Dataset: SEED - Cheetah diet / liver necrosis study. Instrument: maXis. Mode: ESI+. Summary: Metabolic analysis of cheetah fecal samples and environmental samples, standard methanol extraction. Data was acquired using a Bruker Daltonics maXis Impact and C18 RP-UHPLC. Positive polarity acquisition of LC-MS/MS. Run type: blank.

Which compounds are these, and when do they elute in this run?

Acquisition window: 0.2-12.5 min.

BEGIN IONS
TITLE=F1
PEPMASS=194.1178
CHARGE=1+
79.0533 53 C6H7+
95.0497 47 C6H7O+ (loss of C5H9NO)
95.0848 36
105.0705 202 C8H9+ (loss of C3H7NO2)
107.0493 710 C7H7O+ (loss of C4H9NO)
107.0723 45
108.0523 42
108.0788 61
109.0661 42
117.0601 31
133.0647 46 C9H9O+ (loss of C2H7NO)
134.0603 135 C8H8NO+ (loss of C3H8O)
135.0443 999 C8H7O2+ (loss of C3H9N)
136.0474 126
139.0460 29
149.0581 38
149.0867 54
150.0925 182
151.0633 38
151.0955 36
174.0938 39
179.0949 29
192.1027 212
194.1170 102 C11H16NO2+ (precursor)
END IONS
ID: Composition C11H16NO2+; not identified further. Confidence 1.00. Retention 0.27 min.
Possible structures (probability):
- (4-carboxyphenyl)methyl-trimethylazanium, C[N+](C)(C)Cc1ccc(C(=O)O)cc1 as [M]+ (14%)
- 2-phenyl-2-(trimethylazaniumyl)acetate, C[N+](C)(C)C(C(=O)[O-])c1ccccc1 as [M+H]+ (3%)
- C[N+](C)(C)CC(=O)c1ccc(O)cc1 as [M]+ (in silico) (3%)
- none of these (80%)

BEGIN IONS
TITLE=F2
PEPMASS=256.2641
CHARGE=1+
88.0755 101 C4H10NO+
102.0915 112 C5H12NO+
116.1066 32 C6H14NO+
144.1382 41 C8H18NO+
186.1873 47
210.8840 48
256.2626 999 C16H34NO+ (precursor)
END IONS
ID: Likely formula C16H33NO ([M+H]+, ion C16H34NO+). Class: Fatty Acyls. Confidence 0.97. Retention 7.81 min.

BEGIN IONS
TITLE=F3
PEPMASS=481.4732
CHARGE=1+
198.1833 44
225.2318 140 C14H29N2+
226.2163 999 C14H28NO+
227.2198 179
228.2223 42
243.2463 99
254.2498 30
281.2981 69
282.2804 787 C18H36NO+
283.2836 124
299.3065 122 C18H39N2O+
300.3085 59
310.3113 60 C20H40NO+
481.4728 31 C30H61N2O2+ (precursor)
END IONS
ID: Likely formula C30H60N2O2 ([M+H]+, ion C30H61N2O2+). Confidence 0.97. Retention 10.01 min.
Possible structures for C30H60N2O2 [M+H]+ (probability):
- CCCCCCCCCCCCCCCC(=O)NCCNC(=O)CCCCCCCCCCC (in silico) (18%)
- none of these (82%)

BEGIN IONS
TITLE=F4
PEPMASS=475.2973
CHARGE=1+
184.8910 32
251.0478 999 C12H12O4P+
252.0514 124
253.0508 27
307.1090 987 C16H20O4P+
308.1151 180
363.1718 678 C20H28O4P+
364.1764 276
419.2321 57
END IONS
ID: Likely formula C28H43O4P ([M+H]+, ion C28H44O4P+). Confidence 0.90. Retention 8.21 min.
Possible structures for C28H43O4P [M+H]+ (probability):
- bis(2,4-ditert-butylphenyl) hydrogen phosphate, CC(C)(C)c1ccc(OP(=O)(O)Oc2ccc(C(C)(C)C)cc2C(C)(C)C)c(C(C)(C)C)c1 (30%)
- bis(2,6-ditert-butylphenyl) hydrogen phosphate, CC(C)(C)c1cccc(C(C)(C)C)c1OP(=O)(O)Oc1c(C(C)(C)C)cccc1C(C)(C)C (7%)
- CC(C)(C)CC(C)(C)c1ccc(OP(=O)(O)Oc2ccc(C(C)(C)CC(C)(C)C)cc2)cc1 (4%)
- bis(3,5-ditert-butylphenyl) hydrogen phosphate, CC(C)(C)c1cc(OP(=O)(O)Oc2cc(C(C)(C)C)cc(C(C)(C)C)c2)cc(C(C)(C)C)c1 (3%)
- none of these (56%)

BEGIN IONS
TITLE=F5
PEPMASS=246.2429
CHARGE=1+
70.0637 84
84.9588 73
88.0743 100
102.0906 92
106.0856 108
184.2022 49
228.2327 297 C14H30NO+ (loss of H2O)
246.2430 999 C14H32NO2+ (precursor)
END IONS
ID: Composition C14H32NO2+; not identified further. Confidence 1.00. Retention 4.53 min.

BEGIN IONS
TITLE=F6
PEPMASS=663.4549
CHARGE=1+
311.2963 39
363.1740 20
383.1427 75 C22H24O4P+
439.2045 331 C26H32O4P+
440.2150 90
495.2679 999 C30H40O4P+
496.2728 336
497.2733 80
551.3307 712 C34H48O4P+
552.3325 208
553.3325 38
607.3929 439 C38H56O4P+ (loss of C4H8)
608.3907 177
609.3970 27
663.4573 214 C42H64O4P+ (precursor)
END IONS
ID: Tris(2,4-di-tert-butylphenyl)phosphate, C42H63O4P, [M+H]+, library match (level 2). SMILES CC(C)(C)c1ccc(OP(=O)(Oc2ccc(C(C)(C)C)cc2C(C)(C)C)Oc2ccc(C(C)(C)C)cc2C(C)(C)C)c(C(C)(C)C)c1. Retention 11.24 min.

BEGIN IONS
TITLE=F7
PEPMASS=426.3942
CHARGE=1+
71.0848 50 C5H11+
83.0870 39
85.1019 52 C6H13+
121.0987 94
138.1278 640 C9H16N+
139.1314 89
166.1228 657 C10H16NO+
184.1334 449 C10H18NO2+
185.1359 44
240.2688 291 C16H34N+
242.2849 999 C16H36N+
243.2885 165
310.3085 47
324.3283 87
380.3908 279 C25H50NO+ (loss of CH2O2)
381.3907 146
408.3823 250 C26H50NO2+ (loss of H2O)
409.3842 39
END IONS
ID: Likely formula C26H51NO3 ([M+H]+, ion C26H52NO3+). Confidence 0.99. Retention 8.67 min.
Possible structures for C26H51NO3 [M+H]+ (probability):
- CCCCCCCCCCCCCCCCNC(=O)CCCCCCCCC(=O)O (in silico) (18%)
- none of these (82%)
